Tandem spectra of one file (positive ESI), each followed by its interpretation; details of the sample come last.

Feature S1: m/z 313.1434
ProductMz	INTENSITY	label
187.040	0.057	C11H7O3+
199.039	0.070	C12H7O3+
211.076	0.055	C14H11O2+
223.076	0.104	C15H11O2+
225.090	0.088	C15H13O2+
241.086	1.000	C15H13O3+
253.086	0.086	C16H13O3+
295.133	0.290	C19H19O3+
313.143	0.317	C19H21O4+ precursor
Annotation: The ion is C19H21O4+. RT = 238 s

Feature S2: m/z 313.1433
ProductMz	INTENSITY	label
187.039	0.073	C11H7O3+
195.081	0.051	C14H11O+
199.039	0.047	C12H7O3+
211.075	0.044	C14H11O2+
223.075	0.079	C15H11O2+
225.091	0.062	C15H13O2+
235.075	0.042	C16H11O2+
241.086	1.000	C15H13O3+
253.086	0.068	C16H13O3+
295.133	0.286	C19H19O3+
313.143	0.305	C19H21O4+ precursor
Annotation: The ion is C19H21O4+. RT = 260 s

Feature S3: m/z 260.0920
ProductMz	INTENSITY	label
199.063	0.021
216.066	0.055	C12H10NO3+
227.058	0.387	C13H9NO3+•
244.060	0.017	C13H10NO4+
245.068	0.218	C13H11NO4+•
260.092	1.000	C14H14NO4+ precursor
Annotation: Putatively Skimmianine (C14H13NO4, [M+H]+): COc1ccc2c(OC)c3ccoc3nc2c1OC. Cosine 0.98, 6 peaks. RT = 268 s

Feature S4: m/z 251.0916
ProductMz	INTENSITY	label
135.044	0.089	C8H7O2+
177.055	0.383	C10H9O3+
177.091	0.358	C11H13O2+
191.034	0.768	C10H7O4+
205.050	0.341	C11H9O4+
205.086	0.161	C12H13O3+
207.065	0.070	C11H11O4+
215.070	0.046	C13H11O3+
233.081	1.000	C13H13O4+
251.091	0.100	C13H15O5+ precursor
Annotation: Ion C13H15O5+, likely [M+H]+ of C13H14O5; structure open. RT = 274 s.
Possible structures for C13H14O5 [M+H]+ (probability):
  COc1cc(O)c2c(=O)oc(CC(C)O)cc2c1, p=15%
  none of these, p=85%

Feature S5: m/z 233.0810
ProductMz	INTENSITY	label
135.044	0.281	C8H7O2+
149.060	0.054	C9H9O2+
149.096	0.045	C10H13O+
163.039	0.068	C9H7O3+
177.055	0.701	C10H9O3+
177.091	0.565	C11H13O2+
187.075	0.074	C12H11O2+
191.034	1.000	C10H7O4+
191.070	0.060	C11H11O3+
205.050	0.266	C11H9O4+
205.086	0.174	C12H13O3+
215.070	0.109	C13H11O3+
233.081	0.667	C13H13O4+ precursor
Annotation: The ion is C13H13O4+. Co-elutes with S4, which gives this ion as a fragment: possibly formed in the source. RT = 275 s

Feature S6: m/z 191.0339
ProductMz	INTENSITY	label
135.044	1.000	C8H7O2+
163.039	0.103	C9H7O3+
181.049	0.045
191.034	0.230	C10H7O4+ precursor
Annotation: The ion is C10H7O4+. RT = 276 s

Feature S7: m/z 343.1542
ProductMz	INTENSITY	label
124.052	0.154	C7H8O2+•
135.080	0.065	C9H11O+
139.075	0.392	C8H11O2+
151.039	0.092	C8H7O3+
159.081	0.245	C11H11O+
165.055	0.171	C9H9O3+
165.091	0.133	C10H13O2+
177.091	1.000	C11H13O2+
187.075	0.057	C12H11O2+
193.086	0.197	C11H13O3+
205.086	0.316	C12H13O3+
294.125	0.056
297.149	0.072	C19H21O3+
325.142	0.070
343.153	0.115	C20H23O5+ precursor
Annotation: Ion C20H23O5+, likely [M+H]+ of C20H22O5; structure open. Likely class: Stilbenes. RT = 278 s

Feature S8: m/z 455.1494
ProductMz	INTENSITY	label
107.049	1.000	C7H7O+
133.028	0.071
137.023	0.071	C7H5O3+
197.060	0.047
199.075	0.342	C13H11O2+
215.070	0.550	C13H11O3+
227.070	0.119	C14H11O3+
228.077	0.048
239.069	0.182
251.070	0.049	C16H11O3+
255.065	0.067	C15H11O4+
267.065	0.041	C16H11O4+
332.106	0.051
343.097	0.093	C22H15O4+
349.107	0.178	C21H17O5+
361.105	0.155
361.146	0.048
455.149	0.155	C28H23O6+ precursor
Annotation: [M+H]+ of epsilon-viniferin (C28H22O6); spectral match. c1c(O)cc(C=Cc2ccc(O)cc2)c2c1OC(c1ccc(O)cc1)C2c1cc(O)cc(O)c1. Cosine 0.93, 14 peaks. RT = 288 s

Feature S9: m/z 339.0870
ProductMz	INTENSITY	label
255.065	0.126	C15H11O4+
279.065	0.084	C17H11O4+
293.081	0.224	C18H13O4+
297.076	0.800	C17H13O5+
321.076	1.000	C19H13O5+
339.086	0.318	C19H15O6+ precursor
Annotation: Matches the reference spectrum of Rabelomycin. Formula C19H14O6, ion [M+H]+, structure CC1(O)CC(=O)c2c(cc(O)c3c2C(=O)c2cccc(O)c2C3=O)C1. RT = 315 s

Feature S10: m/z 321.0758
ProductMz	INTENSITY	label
65.002	0.029	C4HO+
221.214	0.035
247.076	0.090	C17H11O2+
251.072	0.037
265.085	0.045	C17H13O3+
275.070	0.070	C18H11O3+
278.057	0.069	C17H10O4+•
279.065	0.133	C17H11O4+
293.080	0.586	C18H13O4+
293.112	0.046
303.065	0.053	C19H11O4+
321.076	1.000	C19H13O5+ precursor
Annotation: The ion is C19H13O5+. RT = 319 s

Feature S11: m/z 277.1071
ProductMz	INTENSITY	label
161.060	0.067	C10H9O2+
189.055	0.127	C11H9O3+
190.062	0.209	C11H10O3+•
191.070	0.015	C11H11O3+
205.050	0.068	C11H9O4+
219.066	0.016	C12H11O4+
231.102	0.114	C14H15O3+
277.107	1.000	C15H17O5+ precursor
Annotation: Ion C15H17O5+, likely [M+H]+ of C15H16O5; structure open. RT = 324 s.
Possible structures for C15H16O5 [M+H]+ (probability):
  COc1cc2oc(=O)ccc2cc1CC(=O)C(C)(C)O (in silico), p=14%
  C=C(C)C(Cc1cc2ccc(=O)oc2cc1OC)OO, p=4%
  none of these, p=82%

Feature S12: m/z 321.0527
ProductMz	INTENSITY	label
247.059	0.060	C13H11O5+
286.083	0.159	C16H14O5+•
291.004	0.044
306.029	1.000	C15H11ClO5+•
321.052	0.669	C16H14ClO5+ precursor
Annotation: Ion C16H14ClO5+, likely [M+H]+ of C16H13ClO5; structure open. RT = 335 s

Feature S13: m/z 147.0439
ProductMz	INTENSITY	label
91.054	0.391	C7H7+
119.049	1.000	C8H7O+
124.015	0.156
147.044	0.851	C9H7O2+ precursor
Annotation: The ion is C9H7O2+. RT = 340 s

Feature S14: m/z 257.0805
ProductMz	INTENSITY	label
119.049	0.066	C8H7O+
137.023	0.854	C7H5O3+
147.044	0.489	C9H7O2+
211.075	0.080	C14H11O2+
239.070	0.096	C15H11O3+
257.081	1.000	C15H13O4+ precursor
Annotation: Putatively isoliquiritigenin (C15H12O4, [M+H]+): c1cc(O)ccc1C=CC(=O)c1ccc(O)cc1O Ambiguous: Liquiritigenin (O=C1CC(c2ccc(O)cc2)Oc2cc(O)ccc21) fits too. RT = 341 s

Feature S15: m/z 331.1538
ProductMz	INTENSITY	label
187.039	0.070	C11H7O3+
199.039	0.061	C12H7O3+
203.034	1.000	C11H7O4+
215.070	0.231	C13H11O3+
229.086	0.111	C14H13O3+
257.081	0.067	C15H13O4+
275.091	0.226	C15H15O5+
331.154	0.333	C19H23O5+ precursor
Annotation: The ion is C19H23O5+. RT = 342 s

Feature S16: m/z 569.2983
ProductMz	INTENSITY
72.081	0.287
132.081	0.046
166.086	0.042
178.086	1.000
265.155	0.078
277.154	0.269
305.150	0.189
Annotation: Not annotated. RT = 363 s

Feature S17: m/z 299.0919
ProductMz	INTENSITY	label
185.060	0.072	C12H9O2+
198.031	0.299
213.055	0.231	C13H9O3+
226.026	1.000
229.050	0.198	C13H9O4+
241.050	0.754	C14H9O4+
Annotation: Best ion formula, uncertain: C17H15O5+. RT = 365 s

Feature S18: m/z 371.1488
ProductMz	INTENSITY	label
117.070	0.107	C9H9+
145.065	0.114	C10H9O+
165.055	1.000	C9H9O3+
165.091	0.046	C10H13O2+
173.060	0.084	C11H9O2+
175.075	0.121	C11H11O2+
177.055	0.046	C10H9O3+
177.091	0.236	C11H13O2+
205.086	0.329	C12H13O3+
371.145	0.057	C21H23O6+ precursor
Annotation: The ion is C21H23O6+. RT = 383 s

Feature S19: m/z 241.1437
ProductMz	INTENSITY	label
79.054	0.072	C6H7+
84.960	0.186
93.070	0.085	C7H9+
107.086	0.243	C8H11+
109.101	0.087	C8H13+
117.070	0.126	C9H9+
123.080	0.062	C8H11O+
125.096	0.093	C8H13O+
135.080	0.674	C9H11O+
137.096	0.614	C9H13O+
151.076	0.202	C9H11O2+
153.091	0.177	C9H13O2+
162.973	0.068
163.075	0.714	C10H11O2+
180.984	0.220
181.086	0.890	C10H13O3+
199.096	1.000	C10H15O4+
241.143	0.150	C13H21O4+ precursor
Annotation: Ion C13H21O4+, likely [M+H]+ of C13H20O4; structure open. RT = 384 s.
Possible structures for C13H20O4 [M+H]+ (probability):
  CC(C)OC(=O)C1C(C)CC2(C)CC1C(=O)O2, p=20%
  none of these, p=80%

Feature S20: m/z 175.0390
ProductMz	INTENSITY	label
91.054	0.254	C7H7+
119.049	0.131	C8H7O+
147.044	0.525	C9H7O2+
175.039	1.000	C10H7O3+ precursor
Annotation: The ion is C10H7O3+. RT = 386 s

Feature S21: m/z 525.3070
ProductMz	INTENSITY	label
55.968	0.048
72.081	0.325	C4H10N+
86.097	1.000	C5H12N+
120.081	0.905	C8H10N+
166.086	0.175	C9H12NO2+
213.159	0.077
219.149	0.742	C13H19N2O+
247.144	0.526	C14H19N2O2+
279.172	0.377
Annotation: The ion is C29H41N4O5+. RT = 387 s

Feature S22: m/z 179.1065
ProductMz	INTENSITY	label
91.054	0.089	C7H7+
121.065	0.044	C8H9O+
136.052	0.154	C8H8O2+•
138.068	0.135	C8H10O2+•
147.080	0.109	C10H11O+
148.088	0.074
151.075	1.000	C9H11O2+
164.083	0.208	C10H12O2+•
179.107	0.524	C11H15O2+ precursor
Annotation: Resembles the [M+H-H2O]+ spectrum of 1-(3,4-dimethoxyphenyl)-2-methylpropan-2-ol (COc1ccc(CC(C)(C)O)cc1OC, m/z 193.1223); the precursor differs by -CH2. That gives C11H15O2+. Treat the relationship as a lead only. RT = 394 s

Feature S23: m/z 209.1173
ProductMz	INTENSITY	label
121.065	0.109	C8H9O+
135.080	0.044	C9H11O+
147.044	0.049	C9H7O2+
147.080	0.065	C10H11O+
149.096	0.045	C10H13O+
151.076	0.100	C9H11O2+
153.055	0.062	C8H9O3+
162.067	0.110	C10H10O2+•
163.075	0.081	C10H11O2+
165.055	0.096	C9H9O3+
166.062	0.164	C9H10O3+•
168.078	0.311	C9H12O3+•
177.091	0.129	C11H13O2+
178.099	0.565	C11H14O2+•
179.070	0.145	C10H11O3+
181.086	0.827	C10H13O3+
194.094	0.590	C11H14O3+•
209.117	1.000	C12H17O3+ precursor
Annotation: The ion is C12H17O3+. RT = 401 s

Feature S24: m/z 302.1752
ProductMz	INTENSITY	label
72.081	0.076	C4H10N+
81.070	0.083	C6H9+
135.044	1.000	C8H7O2+
173.096	0.101	C12H13O+
203.107	0.161	C13H15O2+
302.175	0.414	C18H24NO3+ precursor
Annotation: The ion is C18H24NO3+. Likely class: Benzodioxoles. RT = 402 s

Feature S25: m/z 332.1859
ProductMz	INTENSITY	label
84.081	0.057	C5H10N+
86.097	1.000	C5H12N+
112.076	0.180	C6H10NO+
125.060	0.064	C7H9O2+
135.044	0.206	C8H7O2+
149.060	0.080	C9H9O2+
157.065	0.081	C11H9O+
161.060	0.075	C10H9O2+
171.080	0.137	C12H11O+
173.060	0.077	C11H9O2+
185.059	0.099	C12H9O2+
187.075	0.344	C12H11O2+
199.075	0.124	C13H11O2+
201.091	0.184	C13H13O2+
229.086	0.213	C14H13O3+
247.096	0.078	C14H15O4+
314.175	0.504	C19H24NO3+
332.186	0.203	C19H26NO4+ precursor
Annotation: The ion is C19H26NO4+. RT = 402 s

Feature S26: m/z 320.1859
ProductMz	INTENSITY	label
72.081	0.088	C4H10N+
81.070	0.072	C6H9+
135.044	1.000	C8H7O2+
173.096	0.098	C12H13O+
203.106	0.157	C13H15O2+
302.175	0.500	C18H24NO3+
Annotation: Ion C18H26NO4+, likely [M+H]+ of C18H25NO4; structure open. RT = 403 s.
Possible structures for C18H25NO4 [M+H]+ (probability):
  CC(C)(O)CNC(=O)C1(c2ccc3c(c2)OCO3)CCCCC1 (in silico), p=16%
  none of these, p=84%

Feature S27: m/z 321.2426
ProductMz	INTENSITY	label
81.070	0.364	C6H9+
83.086	0.200	C6H11+
95.086	0.505	C7H11+
97.101	0.260	C7H13+
107.085	0.176	C8H11+
109.101	0.379	C8H13+
119.085	0.188	C9H11+
121.101	0.249	C9H13+
123.117	0.293	C9H15+
133.101	0.195	C10H13+
135.117	0.398	C10H15+
147.117	0.255	C11H15+
149.132	0.318	C11H17+
161.132	0.316	C12H17+
163.148	0.169	C12H19+
291.232	0.571	C19H31O2+
303.232	0.487	C20H31O2+
321.242	1.000	C20H33O3+ precursor
Annotation: The ion is C20H33O3+. RT = 405 s

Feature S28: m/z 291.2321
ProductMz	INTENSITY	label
69.070	0.171	C5H9+
81.070	0.150	C6H9+
83.086	0.157	C6H11+
93.070	0.208	C7H9+
95.086	0.252	C7H11+
97.101	0.330	C7H13+
107.086	0.270	C8H11+
109.101	0.170	C8H13+
111.117	0.116	C8H15+
121.101	0.275	C9H13+
135.117	0.708	C10H15+
139.112	0.163	C9H15O+
149.133	1.000	C11H17+
157.123	0.098	C9H17O2+
163.148	0.174	C12H19+
209.154	0.127	C13H21O2+
235.170	0.122	C15H23O2+
291.232	0.674	C19H31O2+ precursor
Annotation: The ion is C19H31O2+. Possibly an in-source product of S27. RT = 406 s

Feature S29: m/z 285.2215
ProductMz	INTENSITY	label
81.070	0.221	C6H9+
95.085	0.138	C7H11+
109.101	0.120	C8H13+
131.086	0.151	C10H11+
145.101	0.321	C11H13+
157.102	0.146	C12H13+
159.117	0.330	C12H15+
171.117	0.370	C13H15+
173.132	0.219	C13H17+
185.133	0.209	C14H17+
187.148	0.241	C14H19+
197.132	0.125	C15H17+
199.148	0.177	C15H19+
201.164	0.228	C15H21+
211.149	0.152	C16H19+
241.196	0.256	C18H25+
267.211	0.354	C20H27+
285.221	1.000	C20H29O+ precursor
Annotation: The ion is C20H29O+. RT = 407 s

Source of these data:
Acquired on: Q Exactive
Preparation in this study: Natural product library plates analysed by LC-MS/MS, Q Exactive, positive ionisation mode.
Method: Q Exactive, positive mode
Material: natural product library plate
Project: NIH NPAC ACONN Natural Products - Q-Exactive - Positive
Keywords: Natural Products
